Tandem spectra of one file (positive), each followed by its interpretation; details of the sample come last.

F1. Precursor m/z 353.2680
67.054:0.14 C5H7+
79.054:0.08 C6H7+
81.070:0.19 C6H9+
93.070:0.14 C7H9+
95.085:0.19 C7H11+
107.085:0.12 C8H11+
109.101:0.08 C8H13+
121.101:0.14 C9H13+
135.117:0.10 C10H15+
149.132:0.08 C11H17+
163.148:0.13 C12H19+
243.210:0.16 C18H27+
261.221:0.21 C18H29O+ loss of C3H8O3
353.266:1.00 C21H37O4+ (precursor)
Best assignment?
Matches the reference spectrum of MG 18:3: C21H36O4, ion [M+H]+. Compound class: monoacylglycerol. Eluted at 6.1 min.

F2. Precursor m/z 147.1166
55.055:0.05 C4H7+ loss of C7H8
67.054:0.12 C5H7+ loss of C6H8
69.070:0.06 C5H9+ loss of C6H6
79.054:0.12 C6H7+ loss of C5H8
81.070:0.10 C6H9+ loss of C5H6
91.054:0.83 C7H7+ loss of C4H8
93.070:0.07 C7H9+ loss of C4H6
105.070:0.97 C8H9+ loss of C3H6
117.070:0.04 C9H9+ loss of C2H6
119.085:0.68 C9H11+ loss of C2H4
123.964:0.05
124.015:0.08
129.070:0.06
147.117:1.00 C11H15+ (precursor)
What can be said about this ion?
Ion formula C11H15+; adduct and structure open. Eluted at 6.1 min.

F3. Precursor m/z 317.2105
79.054:0.26 C6H7+
81.070:0.19 C6H9+
93.070:0.21 C7H9+
95.086:0.18 C7H11+
97.065:0.26 C6H9O+
111.044:0.46 C6H7O2+
117.070:0.18 C9H9+
125.060:1.00 C7H9O2+
131.085:0.18 C10H11+
143.070:0.44 C7H11O3+
153.054:0.44 C8H9O3+
187.148:0.32 C14H19+
299.201:0.32 C20H27O2+ loss of H2O
317.211:0.54 C20H29O3+ (precursor)
Annotation?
Ion formula C20H29O3+; adduct and structure open. Eluted at 6.0 min.

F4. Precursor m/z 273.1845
91.054:0.16 C7H7+
105.070:0.16 C8H9+
117.070:0.20 C9H9+
119.085:0.19 C9H11+
131.085:0.21 C10H11+
145.101:0.30 C11H13+
147.117:0.27 C11H15+
157.101:0.19 C12H13+
159.117:0.33 C12H15+
171.117:0.31 C13H15+
189.127:0.18 C13H17O+ loss of C5H8O
227.179:0.42 C17H23+ loss of CH2O2
255.174:0.35 C18H23O+ loss of H2O
273.185:1.00 C18H25O2+ (precursor)
Best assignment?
Ion formula C18H25O2+; adduct and structure open. Eluted at 6.1 min.

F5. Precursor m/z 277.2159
67.054:0.31 C5H7+
79.054:0.47 C6H7+
81.070:0.47 C6H9+
93.070:0.95 C7H9+
95.085:0.34 C7H11+
105.070:0.39 C8H9+
107.085:0.55 C8H11+
119.085:0.39 C9H11+
121.101:0.51 C9H13+
133.101:0.39 C10H13+
135.117:0.29 C10H15+
147.117:0.39 C11H15+
163.148:0.28 C12H19+
277.216:1.00 C18H29O2+ (precursor)
What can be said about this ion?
Ion formula C18H29O2+; adduct and structure open. Eluted at 6.1 min.

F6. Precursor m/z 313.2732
57.034:0.20 C3H5O+
57.070:0.62 C4H9+
67.055:0.11 C5H7+
69.070:0.11 C5H9+
71.086:0.53 C5H11+
81.070:0.19 C6H9+
83.086:0.17 C6H11+
85.101:0.31 C6H13+
95.085:0.31 C7H11+
97.101:0.10 C7H13+
109.101:0.17 C8H13+
123.117:0.07 C9H15+
257.247:0.09 C16H33O2+ loss of C3H4O
313.273:1.00 C19H37O3+ (precursor)
What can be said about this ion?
Ion formula C19H37O3+; adduct and structure open. Class: Glycerolipids. Eluted at 6.1 min.

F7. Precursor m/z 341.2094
81.070:0.10 C6H9+
91.054:0.11 C7H7+
93.070:0.11 C7H9+
101.023:0.10 C4H5O3+
105.070:0.12 C8H9+
109.065:0.12 C7H9O+
117.070:0.10 C9H9+
129.070:0.11 C10H9+
131.085:0.14 C10H11+
143.085:0.12 C11H11+
155.085:0.09 C12H11+
225.164:0.19 C17H21+
323.199:0.42 C22H27O2+ loss of H2O
341.209:1.00 C22H29O3+ (precursor)
Annotation?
The ion is best explained as C22H29O3+. Eluted at 6.0 min.

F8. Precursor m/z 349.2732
69.070:0.05 C5H9+
81.070:0.08 C6H9+
93.070:0.07 C7H9+
95.085:0.11 C7H11+
107.085:0.06 C8H11+
119.085:0.09 C9H11+
121.101:0.06 C9H13+
133.101:0.05 C10H13+
161.132:0.05 C12H17+
179.143:0.12 C12H19O+
191.143:0.07 C13H19O+
303.268:0.31 C21H35O+ loss of CH2O2
331.263:1.00 C22H35O2+ loss of H2O
349.270:0.10 C22H37O3+ (precursor)
Which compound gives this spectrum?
Ion formula C22H37O3+; adduct and structure open. Eluted at 6.0 min.

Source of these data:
Source given for the study: environmental samples
Acquired on: Q Exactive
Method: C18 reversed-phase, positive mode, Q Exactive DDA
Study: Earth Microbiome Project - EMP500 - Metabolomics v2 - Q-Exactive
